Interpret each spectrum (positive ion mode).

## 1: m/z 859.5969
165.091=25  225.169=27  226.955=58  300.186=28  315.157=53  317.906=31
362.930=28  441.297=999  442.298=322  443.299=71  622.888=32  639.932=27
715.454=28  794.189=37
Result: Ion formula C52H84NaO8+; adduct and structure open. Likely class: Benzene and substituted derivatives. Confidence 0.98. Retention time: 10.6 min.
Candidates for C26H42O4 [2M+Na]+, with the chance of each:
- Diisononyl phthalate, CC(C)CCCCCCOC(=O)c1ccccc1C(=O)OCCCCCCC(C)C (25%)
- bis(2,4-dimethylheptyl) benzene-1,2-dicarboxylate, CCCC(C)CC(C)COC(=O)c1ccccc1C(=O)OCC(C)CC(C)CCC (10%)
- Bis(3,5,5-trimethylhexyl) phthalate, CC(CCOC(=O)c1ccccc1C(=O)OCCC(C)CC(C)(C)C)CC(C)(C)C (8%)
- Dinonyl phthalate, CCCCCCCCCOC(=O)c1ccccc1C(=O)OCCCCCCCCC (6%)
- bis(2,6-dimethylheptyl) benzene-1,2-dicarboxylate, CC(C)CCCC(C)COC(=O)c1ccccc1C(=O)OCC(C)CCCC(C)C (4%)
- not listed (47%)

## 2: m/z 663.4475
158.961=83  216.919=92  226.948=105  327.075=93[C18H16O4P+]  362.931=146  383.139=134[C22H24O4P+]
430.913=170  439.201=383[C26H32O4P+]  440.203=189  495.262=999[C30H40O4P+ (C12H24 lost)]  496.267=186  551.324=240[C34H48O4P+ (C8H16 lost)]
607.391=270[C38H56O4P+ (C4H8 lost)]  663.452=793[C42H64O4P+ precursor]
Result: Ion formula C42H64O4P+; adduct and structure open. Confidence 0.90. Retention time: 11.7 min.
Candidates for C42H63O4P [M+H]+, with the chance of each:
- Tris(2,4-di-tert-butylphenyl)phosphate, CC(C)(C)c1ccc(OP(=O)(Oc2ccc(C(C)(C)C)cc2C(C)(C)C)Oc2ccc(C(C)(C)C)cc2C(C)(C)C)c(C(C)(C)C)c1 (15%)
- not listed (85%)

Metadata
Sample origin: Cyanobacteria
Mass spectrometer: maXis
Preparation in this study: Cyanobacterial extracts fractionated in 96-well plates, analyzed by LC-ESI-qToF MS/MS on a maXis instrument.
Sample: method: LC-ESI-qToF MS/MS, maXis
Dataset: Cyanobacteria
